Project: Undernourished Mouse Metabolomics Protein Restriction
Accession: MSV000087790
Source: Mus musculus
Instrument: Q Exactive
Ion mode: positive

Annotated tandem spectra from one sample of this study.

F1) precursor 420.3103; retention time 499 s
57.070 80 C4H9+
67.054 18 C5H7+
71.085 65 C5H11+
81.070 22 C6H9+
85.101 31 C6H13+
91.054 123 C7H7+
95.049 22 C6H7O+
95.085 33 C7H11+
109.101 17 C8H13+
119.049 171 C8H7O+
123.044 197 C7H7O2+
136.076 999 C8H10NO+
147.044 83 C9H7O2+
149.023 19
165.054 387 C9H9O3+
182.081 792 C9H12NO3+
374.303 17
420.308 16 C25H42NO4+ precursor
ID: C25H41NO4, seen as [M+H]+. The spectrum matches Tyr-C16:0, CCCCCCCCCCCCCCCC(=O)NC(Cc1ccc(O)cc1)C(=O)O (MSI level 2). Branching and double-bond position are not determined by this spectrum.

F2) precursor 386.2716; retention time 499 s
55.054 62 C4H7+
56.050 442 C3H6N+
61.011 210 C2H5S+
67.054 56 C5H7+
69.070 74 C5H9+
81.070 71 C6H9+
83.085 41 C6H11+
87.026 30
93.070 39
95.085 45 C7H11+
97.101 28
102.055 81 C4H8NO2+
104.053 837 C4H10NS+
121.101 28
133.032 411 C5H9O2S+
150.058 999 C5H12NO2S+
338.268 156 C20H36NO3+ (loss of CH4S)
386.272 34 C21H40NO3S+ precursor
ID: Ion C21H40NO3S+, likely [M+H]+ of C21H39NO3S; structure open. (p = 0.99)

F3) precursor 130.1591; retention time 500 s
57.070 74 C4H9+ (loss of C4H11N)
72.080 9
74.024 44
74.096 80 C4H12N+ (loss of C4H8)
77.999 59
84.081 25
85.065 6
86.096 19
87.004 229
88.112 547 C5H14N+ (loss of C3H6)
96.009 15
113.964 55
130.159 999 C8H20N+ precursor
ID: The ion is C8H20N+. Class: Organonitrogen compounds. (p = 1.00)

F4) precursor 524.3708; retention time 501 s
57.070 29
60.081 161 C3H10N+
71.073 45
71.085 24
85.101 16
86.096 527 C5H12N+
95.085 16
98.984 19
104.107 999 C5H14NO+
125.000 271 C2H6O4P+
184.073 966 C5H15NO4P+
341.305 15
506.360 58 C26H53NO6P+ (loss of H2O)
524.370 225 C26H55NO7P+ precursor
ID: Lipid: LPC 18:0 (C26H54NO7P, [M+H]+).

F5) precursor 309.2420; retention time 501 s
55.054 235 C4H7+
67.054 470 C5H7+
69.070 286 C5H9+
71.085 331 C5H11+
79.054 403 C6H7+
81.033 384 C5H5O+
81.070 490 C6H9+
91.054 229 C7H7+
93.070 458 C7H9+
95.049 245 C6H7O+
95.085 244 C7H11+
99.080 244 C6H11O+
105.070 211 C8H9+
107.085 300 C8H11+
135.117 222 C10H15+
151.111 330 C10H15O+
179.143 512 C12H19O+
277.216 999 C18H29O2+ (loss of CH4O)
ID: The ion is C19H33O3+. Class: Fatty Acyls. (p = 1.00)

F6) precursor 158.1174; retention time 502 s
55.054 12
56.050 438 C3H6N+
57.070 15
69.070 215 C5H9+ (loss of C3H7NO2)
70.065 111 C4H8N+ (loss of C4H8O2)
83.085 24
84.081 11
86.096 401 C5H12N+ (loss of C3H4O2)
95.085 15
102.055 217 C4H8NO2+ (loss of C4H8)
102.091 22
112.112 999 C7H14N+ (loss of CH2O2)
130.123 85 C7H16NO+ (loss of CO)
158.117 183 C8H16NO2+ precursor
ID: Ion C8H16NO2+, likely [M+H]+ of C8H15NO2; structure open. (p = 0.87).
Ranked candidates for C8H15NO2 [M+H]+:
  2-(ethenylamino)-4-methylpentanoic acid, C=CNC(CC(C)C)C(=O)O (13%)
  2-methyl-4-(2-methylpropyl)-1,3-oxazolidin-5-one, CC(C)CC1NC(C)OC1=O (4%)
  other (83%)

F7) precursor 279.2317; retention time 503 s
55.054 70 C4H7+
67.054 926 C5H7+
69.070 87 C5H9+
79.054 94 C6H7+
81.070 999 C6H9+
83.085 51 C6H11+
93.070 79 C7H9+
95.085 755 C7H11+
107.085 69 C8H11+
109.101 458 C8H13+
119.086 40 C9H11+
121.101 46 C9H13+
123.117 272 C9H15+
137.132 98 C10H17+
149.023 136
201.046 99
219.056 147
279.231 423 C18H31O2+ precursor
ID: The ion is C18H31O2+. Class: Fatty Acyls. (p = 1.00)

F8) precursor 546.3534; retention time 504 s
55.054 44
57.070 45 C4H9+
67.054 80
69.070 81
71.086 39 C5H11+
79.054 39
81.070 86 C6H9+
85.101 47 C6H13+
86.096 226 C5H12N+
93.070 61
95.085 89 C7H11+
104.107 999 C5H14NO+
107.085 42
119.085 39
146.981 131 C2H5NaO4P+
223.169 81
487.279 355 C23H45NaO7P+ (loss of C3H9N)
546.353 264 C26H54NNaO7P+ precursor
ID: C26H54NO7P, [M+Na]+: LPC 18:0 or an isomer (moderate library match). (lysophosphatidylcholine)

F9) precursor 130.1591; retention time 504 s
55.054 36 C4H7+ (loss of C4H13N)
57.070 82 C4H9+ (loss of C4H11N)
59.061 87
70.065 53
72.044 66
72.081 364 C4H10N+ (loss of C4H10)
74.023 66
74.096 77 C4H12N+ (loss of C4H8)
77.999 69
84.081 47
85.076 121
87.004 244
87.091 66
88.112 519 C5H14N+ (loss of C3H6)
113.071 109
113.107 44
113.964 64
130.159 999 C8H20N+ precursor
ID: The ion is C8H20N+. Class: Organonitrogen compounds. (p = 1.00)

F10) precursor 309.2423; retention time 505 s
53.039 169 C4H5+
55.054 263 C4H7+
67.054 387 C5H7+
69.070 350 C5H9+
79.054 296 C6H7+
81.033 533 C5H5O+
81.070 383 C6H9+
83.049 145 C5H7O+
91.054 170 C7H7+
93.070 343 C7H9+
95.049 304 C6H7O+
95.085 164 C7H11+
105.070 182 C8H9+
107.085 240 C8H11+
109.101 154 C8H13+
151.112 316 C10H15O+
161.132 143 C12H17+
277.216 999 C18H29O2+ (loss of CH4O)
ID: The ion is C19H33O3+. Class: Fatty Acyls. (p = 1.00)

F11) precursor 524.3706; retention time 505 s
55.054 46 C4H7+
57.070 70 C4H9+
60.081 183 C3H10N+
67.054 42 C5H7+
69.070 51 C5H9+
71.073 48
81.070 45 C6H9+
86.096 541 C5H12N+
95.085 44 C7H11+
98.984 44 H4O4P+
104.107 999 C5H14NO+
125.000 270 C2H6O4P+
165.091 91 C10H13O2+
179.070 168 C10H11O3+
184.073 940 C5H15NO4P+
339.289 145 C21H39O3+
506.359 105 C26H53NO6P+ (loss of H2O)
524.370 451 C26H55NO7P+ precursor
ID: LPC 18:0, C26H54NO7P, [M+H]+; lysophosphatidylcholine by its class-specific fragments. The spectrum gives chain length, not branching or attachment site.

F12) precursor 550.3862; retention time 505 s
55.054 25
60.081 161 C3H10N+
67.054 19
69.070 27
71.073 50
81.070 17
83.085 15
86.096 527 C5H12N+
95.085 18
97.101 10
98.984 33
104.107 999 C5H14NO+
125.000 291 C2H6O4P+
184.073 837 C5H15NO4P+
504.284 12
532.376 73 C28H55NO6P+ (loss of H2O)
550.386 378 C28H57NO7P+ precursor
ID: Fragments are those of a lysophosphatidylcholine. Mass fits LPC 20:1, C28H56NO7P, as [M+H]+.

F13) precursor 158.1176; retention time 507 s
55.054 14
56.050 402 C3H6N+
57.070 12
58.065 18
59.060 16
69.070 188 C5H9+ (loss of C3H7NO2)
70.065 101 C4H8N+ (loss of C4H8O2)
72.081 11
83.085 23
86.096 391 C5H12N+ (loss of C3H4O2)
87.055 54
99.091 11
102.055 214 C4H8NO2+ (loss of C4H8)
102.091 26
112.112 999 C7H14N+ (loss of CH2O2)
130.123 71 C7H16NO+ (loss of CO)
158.117 162 C8H16NO2+ precursor
ID: Ion C8H16NO2+, likely [M+H]+ of C8H15NO2; structure open. Class: Carboxylic acids and derivatives. (p = 0.88).
Ranked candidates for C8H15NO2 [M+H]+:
  2-(ethenylamino)-4-methylpentanoic acid, C=CNC(CC(C)C)C(=O)O (13%)
  2-methyl-4-(2-methylpropyl)-1,3-oxazolidin-5-one, CC(C)CC1NC(C)OC1=O (4%)
  other (83%)

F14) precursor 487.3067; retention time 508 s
67.054 50 C5H7+
81.070 159 C6H9+
93.070 73 C7H9+
95.085 185 C7H11+
105.070 51 C8H9+
107.086 96 C8H11+
109.101 96 C8H13+
121.101 51 C9H13+
123.117 57 C9H15+
135.117 49 C10H15+
151.075 57 C9H11O2+
154.063 64
169.086 63 C9H13O3+
197.081 999 C10H13O4+
231.101 50 C14H15O3+
237.112 111 C13H17O4+
469.295 60 C29H41O5+ (loss of H2O)
487.311 131 C29H43O6+ precursor
ID: The ion is C29H43O6+. Class: Prenol lipids. (p = 0.99)

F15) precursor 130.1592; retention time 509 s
57.070 72 C4H9+ (loss of C4H11N)
70.065 8
72.081 7
74.024 54
74.096 90 C4H12N+ (loss of C4H8)
77.999 55
84.044 6
84.081 43
85.065 12
86.097 26 C5H12N+ (loss of C3H8)
87.004 213
88.112 494 C5H14N+ (loss of C3H6)
93.932 5
96.009 11
102.092 5
113.964 47
130.159 999 C8H20N+ precursor
ID: The ion is C8H20N+. Class: Organonitrogen compounds. (p = 1.00)

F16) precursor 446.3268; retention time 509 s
55.054 32
67.054 33
69.070 43 C5H9+
81.070 36
83.085 22
91.054 130 C7H7+
93.070 21
95.049 27
95.086 32
119.049 181 C8H7O+
123.044 207 C7H7O2+
136.076 999 C8H10NO+
147.044 91 C9H7O2+
165.055 420 C9H9O3+
165.091 31
182.081 820 C9H12NO3+
400.320 36
446.326 29 C27H44NO4+ precursor
ID: The ion is C27H44NO4+. (p = 1.00)

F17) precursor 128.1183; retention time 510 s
55.054 14
58.065 31
59.061 62 C2H7N2+ (loss of C4H7N)
68.050 17
70.065 586 C4H8N+ (loss of C2H6N2)
82.065 40 C5H8N+ (loss of CH6N2)
83.060 11
84.081 12
85.076 259 C4H9N2+ (loss of C2H5N)
86.060 32
87.092 11
100.076 13
100.087 10
111.056 10
111.092 999 C6H11N2+ (loss of NH3)
128.118 114 C6H14N3+ precursor
ID: Ion C6H14N3+, likely [M+H]+ of C6H13N3; structure open. (p = 0.91).
Ranked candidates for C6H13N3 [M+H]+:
  2-(2-methyl-4,5-dihydroimidazol-1-yl)ethanamine, CC1=NCCN1CCN (23%)
  (2-methyl-1,4,5,6-tetrahydropyrimidin-6-yl)methanamine, CC1=NCCC(CN)N1 (6%)
  2,6-dimethyl-1,4,5,6-tetrahydropyrimidin-4-amine, CC1=NC(N)CC(C)N1 (4%)
  other (67%)

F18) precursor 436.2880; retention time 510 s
56.050 428 C3H6N+
61.011 206 C2H5S+
67.054 223 C5H7+
79.054 193 C6H7+
81.070 189 C6H9+
91.054 337 C7H7+
93.070 161 C7H9+
95.086 179 C7H11+
104.053 768 C4H10NS+
105.070 255 C8H9+
119.086 228 C9H11+
133.032 502 C5H9O2S+
133.101 178 C10H13+
150.058 999 C5H12NO2S+
153.055 146 C8H9O3+
203.179 179 C15H23+
269.226 140 C20H29+
287.237 195 C20H31O+
ID: Ion C25H42NO3S+, likely [M+H]+ of C25H41NO3S; structure open. Class: Carboxylic acids and derivatives. (p = 0.97)

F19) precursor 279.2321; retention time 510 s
55.055 112 C4H7+
67.054 941 C5H7+
69.070 108 C5H9+
79.054 134 C6H7+
81.070 999 C6H9+
83.086 58 C6H11+
93.070 142 C7H9+
95.085 770 C7H11+
107.085 100 C8H11+
109.101 449 C8H13+
121.101 92 C9H13+
123.117 234 C9H15+
135.117 80 C10H15+
137.132 105 C10H17+
149.023 189
201.046 176
219.057 222
279.232 488 C18H31O2+ precursor
ID: The ion is C18H31O2+. (p = 1.00)

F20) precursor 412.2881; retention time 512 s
55.054 33 C4H7+
56.050 421 C3H6N+
61.011 212 C2H5S+
67.054 135 C5H7+
69.070 31 C5H9+
79.054 36 C6H7+
81.070 119 C6H9+
87.026 37 C4H7S+
93.070 37 C7H9+
95.086 86 C7H11+
102.055 69 C4H8NO2+
104.053 771 C4H10NS+
109.101 37 C8H13+
133.032 412 C5H9O2S+
150.058 999 C5H12NO2S+
318.279 45 C21H36NO+ (loss of C2H6O2S)
364.284 150 C22H38NO3+ (loss of CH4S)
412.287 53 C23H42NO3S+ precursor
ID: Lipid FA 18:2 amide of methionine (C23H41NO3S, [M+H]+), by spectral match. The chain is known only by its carbons and double bonds. (N-acyl amide)

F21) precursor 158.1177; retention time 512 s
55.054 18
56.050 439 C3H6N+
57.070 10
69.070 237 C5H9+ (loss of C3H7NO2)
70.065 87 C4H8N+ (loss of C4H8O2)
72.081 18
83.085 26
86.096 453 C5H12N+ (loss of C3H4O2)
87.055 43
95.085 16
100.075 16
102.055 244 C4H8NO2+ (loss of C4H8)
102.091 13
112.112 999 C7H14N+ (loss of CH2O2)
130.123 78 C7H16NO+ (loss of CO)
158.117 168 C8H16NO2+ precursor
ID: Ion C8H16NO2+, likely [M+H]+ of C8H15NO2; structure open. Class: Carboxylic acids and derivatives. (p = 0.88).
Ranked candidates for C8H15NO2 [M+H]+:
  2-(ethenylamino)-4-methylpentanoic acid, C=CNC(CC(C)C)C(=O)O (13%)
  2-methyl-4-(2-methylpropyl)-1,3-oxazolidin-5-one, CC(C)CC1NC(C)OC1=O (4%)
  other (83%)

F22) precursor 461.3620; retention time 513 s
55.054 378 C4H7+
57.070 284 C4H9+
67.054 227 C5H7+
69.070 648 C5H9+
81.070 751 C6H9+
83.086 379 C6H11+
93.070 235 C7H9+
95.086 585 C7H11+
97.101 262 C7H13+
107.086 199 C8H11+
109.101 343 C8H13+
139.076 347 C8H11O2+
165.055 297 C9H9O3+
165.091 999 C10H13O2+
177.091 273 C11H13O2+
179.070 425 C10H11O3+
425.342 223 C29H45O2+ (loss of 2 H2O)
443.356 302
ID: The ion is C29H49O4+. (p = 0.99)

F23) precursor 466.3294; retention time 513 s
55.054 91 C4H7+
56.050 74 C3H6N+
57.070 70 C4H9+
67.054 53 C5H7+
69.070 128 C5H9+
81.070 73 C6H9+
83.085 77 C6H11+
84.081 302 C5H10N+
95.086 64 C7H11+
97.101 52 C7H13+
98.984 57 H4O4P+
151.075 172 C9H11O2+
155.010 105 C3H8O5P+
294.315 999 C20H40N+
312.326 535 C20H42NO+
422.215 57
448.318 439 C23H47NO5P+ (loss of H2O)
466.329 812 C23H49NO6P+ precursor
ID: Ion C23H49NO6P+, likely [M+H]+ of C23H48NO6P; structure open. Class: Glycerophospholipids. (p = 0.96)

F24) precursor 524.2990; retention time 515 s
55.054 208 C4H7+
60.045 128 C2H6NO+
67.054 166 C5H7+
69.070 276 C5H9+
81.070 201 C6H9+
83.085 193 C6H11+
88.039 754 C3H6NO2+
95.085 174 C7H11+
97.101 113 C7H13+
98.984 362 H4O4P+
104.107 155 C5H14NO+
106.050 330 C3H8NO3+
121.101 96 C9H13+
155.010 275 C3H8O5P+
184.073 161 C5H15NO4P+
265.252 156 C18H33O+
339.289 999 C21H39O3+
419.255 104 C21H40O6P+
ID: [M+H]+ of LPS 18:1, C24H46NO9P. (p = 0.95)

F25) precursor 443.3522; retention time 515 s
55.055 473 C4H7+
57.070 244 C4H9+
67.054 249 C5H7+
69.070 999 C5H9+
81.070 779 C6H9+
83.086 457 C6H11+
93.070 241 C7H9+
95.086 693 C7H11+
97.101 312 C7H13+
107.086 223 C8H11+
109.101 391 C8H13+
120.081 371
121.101 208 C9H13+
123.117 228 C9H15+
139.075 536 C8H11O2+
149.096 650 C10H13O+
165.091 524 C10H13O2+
166.086 196
ID: Formula only (level 4): ion C29H47O3+; adduct uncertain. Possibly an in-source product of F22.

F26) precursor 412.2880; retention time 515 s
56.050 400 C3H6N+
61.011 159 C2H5S+
67.054 143 C5H7+
69.070 35 C5H9+
81.070 140 C6H9+
93.070 48 C7H9+
95.086 125 C7H11+
102.055 79 C4H8NO2+
104.053 726 C4H10NS+
109.101 49 C8H13+
121.101 39 C9H13+
133.032 404 C5H9O2S+
149.096 36
150.058 999 C5H12NO2S+
318.278 58 C21H36NO+ (loss of C2H6O2S)
364.284 163 C22H38NO3+ (loss of CH4S)
366.283 40 C22H40NOS+ (loss of CH2O2)
412.287 78 C23H42NO3S+ precursor
ID: [M+H]+ of FA 18:2 amide of methionine, C23H41NO3S; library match, given at the level the spectrum supports. The chain is known only by its carbons and double bonds. Belongs to N-acyl amide.

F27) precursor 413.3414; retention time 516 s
55.055 104 C4H7+
69.070 169 C5H9+
81.070 123 C6H9+
84.044 99
95.086 112 C7H11+
104.053 117
130.050 140
149.096 999 C10H13O+
150.058 148
151.075 554 C9H11O2+
165.091 344 C10H13O2+
174.104 127 C12H14O+•
175.112 107 C12H15O+
177.091 112 C11H13O2+
189.127 899 C13H17O+
191.107 197 C12H15O2+
205.122 240 C13H17O2+
413.337 364 C28H45O2+ precursor
ID: The ion is C28H45O2+. Class: Prenol lipids. (p = 0.99).
Ranked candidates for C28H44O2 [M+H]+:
  CC(C)=CCCC(C)CCCC(C)=CCCC1(C)CCc2cc(O)c(C)c(C)c2O1 (27%)
  CC(=CCCC1(C)CCc2c(C)c(O)cc(C)c2O1)CCC=C(C)CCCC(C)C (13%)
  other (60%)

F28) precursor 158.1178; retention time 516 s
55.054 20
56.050 393 C3H6N+
57.070 17
69.070 212 C5H9+ (loss of C3H7NO2)
70.065 94 C4H8N+ (loss of C4H8O2)
71.086 10
72.081 15
83.085 19
86.096 434 C5H12N+ (loss of C3H4O2)
95.085 13
102.055 218 C4H8NO2+ (loss of C4H8)
102.091 45 C5H12NO+ (loss of C3H4O)
112.112 999 C7H14N+ (loss of CH2O2)
130.065 10
130.123 64 C7H16NO+ (loss of CO)
158.117 164 C8H16NO2+ precursor
ID: Ion C8H16NO2+, likely [M+H]+ of C8H15NO2; structure open. Class: Carboxylic acids and derivatives. (p = 0.87).
Ranked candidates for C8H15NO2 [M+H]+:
  2-(ethenylamino)-4-methylpentanoic acid, C=CNC(CC(C)C)C(=O)O (13%)
  2-methyl-4-(2-methylpropyl)-1,3-oxazolidin-5-one, CC(C)CC1NC(C)OC1=O (4%)
  other (83%)

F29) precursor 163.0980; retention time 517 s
54.034 382 C3H4N+
79.054 16
81.045 462 C4H5N2+ (loss of C4H6N2)
81.070 18
82.053 367
83.061 16
95.060 45 C5H7N2+ (loss of C3H4N2)
98.071 15
102.994 14
105.070 14
107.086 21
121.101 20
122.071 999 C6H8N3+ (loss of C2H3N)
123.079 464 C6H9N3+•
136.087 146 C7H10N3+ (loss of HCN)
140.082 93
163.098 562 C8H11N4+ precursor
ID: The ion is C8H11N4+. (p = 1.00)
